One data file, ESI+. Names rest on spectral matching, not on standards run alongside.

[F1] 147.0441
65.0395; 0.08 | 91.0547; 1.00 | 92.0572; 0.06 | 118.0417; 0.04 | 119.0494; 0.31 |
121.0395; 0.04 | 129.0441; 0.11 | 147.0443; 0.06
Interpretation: Ion formula C9H7O2+; adduct and structure open. Estimated probability 1.00. Eluted at 3.6 min.
Peak assignments: m/z 147.0443 C9H7O2+ (precursor); m/z 119.0494 C8H7O+ (loss of CO); m/z 91.0547 C7H7+ (loss of C2O2); m/z 65.0395 C5H5+ (loss of C4H2O2)

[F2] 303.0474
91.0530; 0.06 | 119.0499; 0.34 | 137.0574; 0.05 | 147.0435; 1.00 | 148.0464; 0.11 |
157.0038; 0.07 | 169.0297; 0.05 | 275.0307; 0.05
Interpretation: Likely formula C13H12O7 ([M+Na]+, ion C13H12NaO7+). Likely class: Cinnamic acids and derivatives. Estimated probability 0.97. Eluted at 3.6 min.
Chance of each structure for C13H12O7 [M+Na]+: 2-(p-coumaroyl)malic acid, O=C(O)CC(OC(=O)C=Cc1ccc(O)cc1)C(=O)O (49%); O=C(O)CC(O)C(=O)OC(=O)C=Cc1ccc(O)cc1 (5%); something else (46%)
Peak assignments: m/z 147.0435 C9H7O2+; m/z 119.0499 C8H7O+

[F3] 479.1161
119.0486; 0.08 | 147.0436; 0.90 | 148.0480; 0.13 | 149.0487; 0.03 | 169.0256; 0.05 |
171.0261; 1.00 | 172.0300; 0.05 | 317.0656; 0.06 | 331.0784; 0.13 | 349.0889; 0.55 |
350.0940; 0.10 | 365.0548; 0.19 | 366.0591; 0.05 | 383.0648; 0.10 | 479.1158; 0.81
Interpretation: Likely formula C20H24O12 ([M+Na]+, ion C20H24NaO12+). Estimated probability 0.94. Eluted at 3.7 min.
Peak assignments: m/z 479.1158 C20H24NaO12+ (precursor); m/z 349.0889 C15H18NaO8+; m/z 331.0784 C15H16NaO7+; m/z 317.0656 C16H13O7+; m/z 171.0261 C5H8NaO5+; m/z 169.0256 C9H6NaO2+; m/z 147.0436 C9H7O2+; m/z 119.0486 C8H7O+

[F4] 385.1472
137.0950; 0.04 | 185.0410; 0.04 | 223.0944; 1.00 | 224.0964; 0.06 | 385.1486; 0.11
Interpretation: Likely formula C16H26O9 ([M+Na]+, ion C16H26NaO9+). Estimated probability 0.99. Eluted at 3.8 min.
Peak assignments: m/z 385.1486 C16H26NaO9+ (precursor); m/z 223.0944 C10H16NaO4+

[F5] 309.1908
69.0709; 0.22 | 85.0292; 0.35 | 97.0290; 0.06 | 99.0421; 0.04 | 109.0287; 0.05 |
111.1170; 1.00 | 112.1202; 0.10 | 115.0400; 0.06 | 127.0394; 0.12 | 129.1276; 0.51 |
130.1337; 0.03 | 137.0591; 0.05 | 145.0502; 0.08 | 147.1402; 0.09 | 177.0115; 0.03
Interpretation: Likely formula C14H28O7 ([M+H]+, ion C14H29O7+). Likely class: Fatty Acyls. Estimated probability 0.97. Eluted at 3.8 min.
Peak assignments: m/z 145.0502 C6H9O4+; m/z 137.0591 C8H9O2+; m/z 129.1276 C8H17O+; m/z 127.0394 C6H7O3+; m/z 111.1170 C8H15+; m/z 109.0287 C6H5O2+; m/z 97.0290 C5H5O2+; m/z 85.0292 C4H5O2+; m/z 69.0709 C5H9+

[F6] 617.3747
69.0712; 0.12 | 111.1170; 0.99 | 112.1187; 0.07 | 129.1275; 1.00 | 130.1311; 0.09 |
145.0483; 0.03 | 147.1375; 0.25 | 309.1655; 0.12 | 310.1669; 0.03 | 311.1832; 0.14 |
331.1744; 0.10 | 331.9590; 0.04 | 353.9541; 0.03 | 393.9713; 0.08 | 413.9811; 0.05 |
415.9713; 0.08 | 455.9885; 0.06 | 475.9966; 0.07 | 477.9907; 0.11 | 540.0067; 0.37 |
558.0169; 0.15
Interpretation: Ion formula C28H57O14+; adduct and structure open. Likely class: Fatty Acyls. Estimated probability 0.95. Eluted at 3.8 min.
Chance of each structure for C14H28O7 [2M+H]+: CC(O)CCCC(C)(C)OC1OC(CO)C(O)C(O)C1O (in silico) (12%); CC(O)CCCCC(C)OC1OC(CO)C(O)C(O)C1O (in silico) (3%); CC(CCCC(C)(C)O)OC1OC(CO)C(O)C(O)C1O (in silico) (3%); something else (82%)
Peak assignments: m/z 331.1744 C16H27O7+; m/z 147.1375 C8H19O2+; m/z 129.1275 C8H17O+; m/z 111.1170 C8H15+

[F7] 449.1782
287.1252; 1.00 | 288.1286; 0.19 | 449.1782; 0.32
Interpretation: Likely formula C21H30O9 ([M+Na]+, ion C21H30NaO9+). Estimated probability 0.93. Eluted at 3.8 min.
Peak assignments: m/z 449.1782 C21H30NaO9+ (precursor); m/z 287.1252 C15H20NaO4+

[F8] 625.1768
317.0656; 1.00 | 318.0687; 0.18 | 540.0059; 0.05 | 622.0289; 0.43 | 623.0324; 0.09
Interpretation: Ion formula C28H33O16+; adduct and structure open. Likely class: Flavonoids. Estimated probability 1.00. Eluted at 4.0 min.
Peak assignments: m/z 317.0656 C16H13O7+

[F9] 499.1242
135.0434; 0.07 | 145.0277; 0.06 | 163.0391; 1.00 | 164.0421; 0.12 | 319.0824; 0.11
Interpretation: [M+H-H2O]+ of Isochlorogenic acid A (C25H24O12); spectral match. O=C(C=Cc1ccc(O)c(O)c1)OC1CC(O)(C(=O)O)CC(OC(=O)C=Cc2ccc(O)c(O)c2)C1O Alternative with the same formula: Cynarin (O=C(C=Cc1ccc(O)c(O)c1)OC1CC(OC(=O)C=Cc2ccc(O)c(O)c2)(C(=O)O)CC(O)C1O). (Organic oxygen compounds / Organooxygen compounds). Eluted at 4.0 min.
Peak assignments: m/z 319.0824 C16H15O7+; m/z 163.0391 C9H7O3+; m/z 145.0277 C9H5O2+; m/z 135.0434 C8H7O2+

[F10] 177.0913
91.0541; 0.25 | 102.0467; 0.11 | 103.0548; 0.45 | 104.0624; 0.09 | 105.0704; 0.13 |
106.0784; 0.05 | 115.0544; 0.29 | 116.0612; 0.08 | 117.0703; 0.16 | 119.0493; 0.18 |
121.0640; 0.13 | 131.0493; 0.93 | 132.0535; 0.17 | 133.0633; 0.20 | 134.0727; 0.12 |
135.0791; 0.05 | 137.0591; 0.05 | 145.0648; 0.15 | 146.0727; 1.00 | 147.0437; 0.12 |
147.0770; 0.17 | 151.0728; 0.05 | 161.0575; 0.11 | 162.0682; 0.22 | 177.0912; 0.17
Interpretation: Ion formula C11H13O2+; adduct and structure open. Estimated probability 1.00. Eluted at 4.1 min.
Peak assignments: m/z 177.0912 C11H13O2+ (precursor); m/z 162.0682 C10H10O2+•; m/z 147.0437 C9H7O2+ (loss of C2H6); m/z 146.0727 C10H10O+•; m/z 145.0648 C10H9O+ (loss of CH4O); m/z 137.0591 C8H9O2+ (loss of C3H4); m/z 134.0727 C9H10O+•; m/z 131.0493 C9H7O+ (loss of C2H6O); m/z 121.0640 C8H9O+ (loss of C3H4O); m/z 119.0493 C8H7O+ (loss of C3H6O); m/z 117.0703 C9H9+ (loss of C2H4O2); m/z 115.0544 C9H7+ (loss of C2H6O2); m/z 105.0704 C8H9+ (loss of C3H4O2); m/z 103.0548 C8H7+ (loss of C3H6O2); m/z 102.0467 C8H6+•; m/z 91.0541 C7H7+ (loss of C4H6O2)

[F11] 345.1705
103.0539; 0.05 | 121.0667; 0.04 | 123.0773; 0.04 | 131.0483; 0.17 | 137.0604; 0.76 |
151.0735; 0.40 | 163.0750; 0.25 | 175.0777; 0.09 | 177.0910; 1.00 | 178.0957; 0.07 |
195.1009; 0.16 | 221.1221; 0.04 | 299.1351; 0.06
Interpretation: Likely formula C20H24O5 ([M+H]+, ion C20H25O5+). Estimated probability 0.94. Eluted at 4.1 min.
Peak assignments: m/z 195.1009 C11H15O3+; m/z 177.0910 C11H13O2+; m/z 163.0750 C10H11O2+; m/z 137.0604 C8H9O2+; m/z 131.0483 C9H7O+; m/z 103.0539 C8H7+

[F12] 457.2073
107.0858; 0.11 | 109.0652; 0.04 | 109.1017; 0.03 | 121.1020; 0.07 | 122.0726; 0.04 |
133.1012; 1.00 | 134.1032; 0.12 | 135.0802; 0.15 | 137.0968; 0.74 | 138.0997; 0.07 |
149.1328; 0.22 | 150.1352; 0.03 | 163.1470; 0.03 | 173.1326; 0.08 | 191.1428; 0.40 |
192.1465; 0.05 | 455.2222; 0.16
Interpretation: Likely formula C22H32O10 ([M+H]+, ion C22H33O10+). Likely class: Fatty Acyls. Estimated probability 0.95. Eluted at 4.2 min.
Chance of each structure for C22H32O10 [M+H]+: CC1=CC(=O)CC(C)(C)C1C=CC(C)OC1OC(COC(=O)CC(=O)O)C(O)C(O)C1O (in silico) (21%); something else (79%)
Peak assignments: m/z 191.1428 C13H19O+; m/z 173.1326 C13H17+; m/z 149.1328 C11H17+; m/z 137.0968 C9H13O+; m/z 135.0802 C9H11O+; m/z 133.1012 C10H13+; m/z 121.1020 C9H13+; m/z 109.0652 C7H9O+; m/z 107.0858 C8H11+

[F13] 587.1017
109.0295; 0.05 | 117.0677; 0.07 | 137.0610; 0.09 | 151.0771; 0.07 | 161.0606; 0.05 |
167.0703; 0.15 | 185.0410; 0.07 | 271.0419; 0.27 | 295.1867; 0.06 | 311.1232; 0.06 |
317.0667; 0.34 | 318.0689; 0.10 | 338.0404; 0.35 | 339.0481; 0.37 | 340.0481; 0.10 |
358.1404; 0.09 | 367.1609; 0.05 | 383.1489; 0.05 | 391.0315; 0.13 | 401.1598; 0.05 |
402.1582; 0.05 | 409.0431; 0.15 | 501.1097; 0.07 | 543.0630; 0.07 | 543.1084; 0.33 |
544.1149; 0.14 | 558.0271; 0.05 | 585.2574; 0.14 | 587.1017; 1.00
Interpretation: Likely formula C25H24O15 ([M+Na]+, ion C25H24NaO15+). Likely class: Flavonoids. Estimated probability 0.93. Eluted at 4.2 min.
Chance of each structure for C25H24O15 [M+Na]+: Isorhamnetin 3-(6''-malonylglucoside), COc1cc(-c2oc3cc(O)cc(O)c3c(=O)c2OC2OC(COC(=O)CC(=O)O)C(O)C(O)C2O)ccc1O (24%); COc1cc(O)c2c(=O)c(OC3OC(COC(=O)CC(=O)O)C(O)C(O)C3O)c(-c3ccc(O)c(O)c3)oc2c1 (in silico) (12%); something else (64%)
Peak assignments: m/z 587.1017 C25H24NaO15+ (precursor); m/z 543.1084 C24H24NaO13+ (loss of CO2); m/z 391.0315 C17H11O11+; m/z 358.1404 C20H22O6+•; m/z 339.0481 C16H12NaO7+; m/z 317.0667 C16H13O7+; m/z 271.0419 C9H12NaO8+; m/z 167.0703 C9H11O3+; m/z 161.0606 C10H9O2+

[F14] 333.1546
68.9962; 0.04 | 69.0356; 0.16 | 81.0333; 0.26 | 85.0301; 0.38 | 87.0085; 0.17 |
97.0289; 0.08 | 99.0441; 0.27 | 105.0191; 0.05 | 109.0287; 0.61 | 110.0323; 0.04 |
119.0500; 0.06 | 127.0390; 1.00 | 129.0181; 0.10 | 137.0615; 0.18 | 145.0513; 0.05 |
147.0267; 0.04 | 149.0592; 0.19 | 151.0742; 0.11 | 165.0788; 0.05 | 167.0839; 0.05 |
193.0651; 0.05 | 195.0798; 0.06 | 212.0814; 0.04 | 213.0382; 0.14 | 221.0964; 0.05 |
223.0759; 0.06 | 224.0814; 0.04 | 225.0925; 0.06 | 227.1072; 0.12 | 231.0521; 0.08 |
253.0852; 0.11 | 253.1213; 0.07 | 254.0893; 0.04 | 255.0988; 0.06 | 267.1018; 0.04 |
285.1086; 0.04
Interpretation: Ion formula C15H25O8+; adduct and structure open. Estimated probability 0.99. Eluted at 4.4 min.
Peak assignments: m/z 149.0592 C9H9O2+; m/z 129.0181 C5H5O4+; m/z 127.0390 C6H7O3+; m/z 119.0500 C8H7O+; m/z 109.0287 C6H5O2+; m/z 105.0191 C3H5O4+; m/z 99.0441 C5H7O2+; m/z 97.0289 C5H5O2+; m/z 87.0085 C3H3O3+; m/z 81.0333 C5H5O+

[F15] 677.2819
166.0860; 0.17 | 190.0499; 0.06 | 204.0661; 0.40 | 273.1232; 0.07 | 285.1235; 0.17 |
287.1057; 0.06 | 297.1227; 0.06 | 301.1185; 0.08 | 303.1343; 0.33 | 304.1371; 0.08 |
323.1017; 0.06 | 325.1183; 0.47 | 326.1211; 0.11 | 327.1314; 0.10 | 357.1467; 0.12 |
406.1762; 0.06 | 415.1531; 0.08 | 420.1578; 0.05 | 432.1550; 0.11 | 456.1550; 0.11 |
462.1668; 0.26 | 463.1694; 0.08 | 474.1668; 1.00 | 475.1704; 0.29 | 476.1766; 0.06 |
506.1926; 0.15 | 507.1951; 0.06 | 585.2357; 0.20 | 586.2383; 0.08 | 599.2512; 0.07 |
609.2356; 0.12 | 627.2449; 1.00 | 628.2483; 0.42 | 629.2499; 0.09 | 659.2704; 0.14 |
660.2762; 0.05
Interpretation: Likely formula C35H40N4O10 ([M+H]+, ion C35H41N4O10+). Likely class: Tetrapyrroles and derivatives. Estimated probability 0.99. Eluted at 4.5 min.
Chance of each structure for C35H40N4O10 [M+H]+: Ep-PxB-3, COC(=O)C1C(=O)c2c([nH]c(Cc3[nH]c(C=O)c(C)c3CCO)c2C)C1c1[nH]c(C=C2NC(=O)C(C(O)CO)=C2C)c(C)c1CCC(=O)O (in silico) (11%); something else (89%)
Peak assignments: m/z 659.2704 C35H39N4O9+ (loss of H2O); m/z 627.2449 C34H35N4O8+ (loss of CH6O2); m/z 609.2356 C34H33N4O7+ (loss of CH8O3); m/z 599.2512 C33H35N4O7+ (loss of C2H6O3); m/z 585.2357 C32H33N4O7+ (loss of C3H8O3); m/z 506.1926 C27H28N3O7+; m/z 474.1668 C26H24N3O6+; m/z 462.1668 C25H24N3O6+; m/z 456.1550 C26H22N3O5+; m/z 432.1550 C24H22N3O5+; m/z 415.1531 C26H23O5+; m/z 406.1762 C23H24N3O4+; m/z 325.1183 C18H17N2O4+; m/z 323.1017 C18H15N2O4+; m/z 303.1343 C16H19N2O4+; m/z 301.1185 C16H17N2O4+; m/z 297.1227 C17H17N2O3+; m/z 287.1057 C20H15O2+; m/z 285.1235 C16H17N2O3+; m/z 273.1232 C15H17N2O3+; m/z 204.0661 C11H10NO3+; m/z 190.0499 C10H8NO3+; m/z 166.0860 C9H12NO2+

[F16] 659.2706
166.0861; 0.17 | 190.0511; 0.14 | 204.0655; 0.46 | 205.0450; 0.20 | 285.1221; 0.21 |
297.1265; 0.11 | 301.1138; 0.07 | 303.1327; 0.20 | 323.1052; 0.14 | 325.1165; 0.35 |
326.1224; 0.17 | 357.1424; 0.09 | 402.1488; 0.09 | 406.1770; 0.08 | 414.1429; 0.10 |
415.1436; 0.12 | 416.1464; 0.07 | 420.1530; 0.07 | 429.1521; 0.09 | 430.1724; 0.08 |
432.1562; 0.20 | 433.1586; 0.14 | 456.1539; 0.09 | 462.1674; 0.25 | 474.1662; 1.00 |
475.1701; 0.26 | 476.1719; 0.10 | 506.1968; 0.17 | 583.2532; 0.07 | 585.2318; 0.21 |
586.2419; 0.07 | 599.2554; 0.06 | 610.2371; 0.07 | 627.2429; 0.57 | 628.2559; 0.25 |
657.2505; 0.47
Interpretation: Likely formula C35H38N4O9 ([M+H]+, ion C35H39N4O9+). Likely class: Tetrapyrroles and derivatives. Estimated probability 0.93. Eluted at 4.5 min.
Chance of each structure for C35H38N4O9 [M+H]+: COC(=O)C1C(=O)c2c([nH]c(Cc3[nH]c(C=O)c(C)c3CCO)c2C)C1c1[nH]c(C=C2NC(=O)C(C3CO3)=C2C)c(C)c1CCC(=O)O (in silico) (15%); something else (85%)
Peak assignments: m/z 628.2559 C34H36N4O8+•; m/z 627.2429 C34H35N4O8+ (loss of CH4O); m/z 586.2419 C34H36NO8+ (loss of CH3N3O); m/z 585.2318 C32H33N4O7+ (loss of C3H6O2); m/z 583.2532 C33H35N4O6+ (loss of C2H4O3); m/z 506.1968 C32H28NO5+; m/z 474.1662 C26H24N3O6+; m/z 456.1539 C26H22N3O5+; m/z 432.1562 C24H22N3O5+; m/z 416.1464 C20H22N3O7+; m/z 415.1436 C25H21NO5+•; m/z 406.1770 C23H24N3O4+; m/z 325.1165 C15H19NO7+•; m/z 303.1327 C16H19N2O4+; m/z 301.1138 C11H17N4O6+; m/z 297.1265 C22H17O+; m/z 285.1221 C16H17N2O3+; m/z 205.0450 C6H9N2O6+; m/z 204.0655 C11H10NO3+; m/z 166.0861 C9H12NO2+

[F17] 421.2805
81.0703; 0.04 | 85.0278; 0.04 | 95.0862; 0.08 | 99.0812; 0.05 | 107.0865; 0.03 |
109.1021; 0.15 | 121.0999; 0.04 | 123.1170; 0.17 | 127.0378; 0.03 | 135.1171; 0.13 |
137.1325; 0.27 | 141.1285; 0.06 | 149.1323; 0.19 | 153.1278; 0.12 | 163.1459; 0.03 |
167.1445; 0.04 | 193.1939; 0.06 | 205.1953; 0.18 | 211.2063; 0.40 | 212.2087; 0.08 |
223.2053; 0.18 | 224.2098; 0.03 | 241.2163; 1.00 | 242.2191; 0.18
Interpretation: Ion C21H41O8+; neutral C21H40O8, RDBE 2; structure open. Eluted at 4.5 min.
Peak assignments: m/z 241.2163 C15H29O2+; m/z 223.2053 C15H27O+; m/z 211.2063 C14H27O+; m/z 205.1953 C15H25+; m/z 153.1278 C10H17O+; m/z 149.1323 C11H17+; m/z 137.1325 C10H17+; m/z 135.1171 C10H15+; m/z 123.1170 C9H15+; m/z 109.1021 C8H13+; m/z 99.0812 C6H11O+; m/z 95.0862 C7H11+; m/z 85.0278 C4H5O2+; m/z 81.0703 C6H9+

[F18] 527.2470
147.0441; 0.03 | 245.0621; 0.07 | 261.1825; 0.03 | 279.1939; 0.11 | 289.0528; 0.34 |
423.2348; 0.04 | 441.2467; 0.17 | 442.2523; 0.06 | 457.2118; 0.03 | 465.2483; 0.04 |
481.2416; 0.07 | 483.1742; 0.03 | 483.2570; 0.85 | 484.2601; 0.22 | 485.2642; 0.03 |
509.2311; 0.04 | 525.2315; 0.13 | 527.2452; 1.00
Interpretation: Likely formula C24H40O11 ([M+Na]+, ion C24H40NaO11+). Likely class: Prenol lipids. Estimated probability 0.96. Eluted at 4.6 min.
Peak assignments: m/z 527.2452 C24H40NaO11+ (precursor); m/z 483.2570 C23H40NaO9+ (loss of CO2); m/z 481.2416 C23H38NaO9+ (loss of CH2O2); m/z 465.2483 C23H38NaO8+ (loss of CH2O3); m/z 441.2467 C21H38NaO8+ (loss of C3H2O3); m/z 423.2348 C21H36NaO7+; m/z 289.0528 C9H14NaO9+; m/z 279.1939 C15H28NaO3+; m/z 261.1825 C15H26NaO2+; m/z 245.0621 C8H14NaO7+

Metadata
Source given for the study: food metagenome
Instrument: maXis
Study design: Global FoodOmics survey of metabolites in many fruits and vegetables, extracted with ethanol. Each run is a different food item, with no experimental treatment groups, plus blanks and a standard mix.
Preparation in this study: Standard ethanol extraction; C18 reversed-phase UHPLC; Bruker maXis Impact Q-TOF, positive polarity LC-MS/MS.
Sample metadata: material: barlett pear; extract: ethanol; method: C18 RP-UHPLC, positive mode, maXis Impact; treatment: raw
Dataset: GFOP - Food - Plate12 fruit vegetable
Keywords: Global FoodOmics, food, fruit, vegetable, GFOP, metabolome
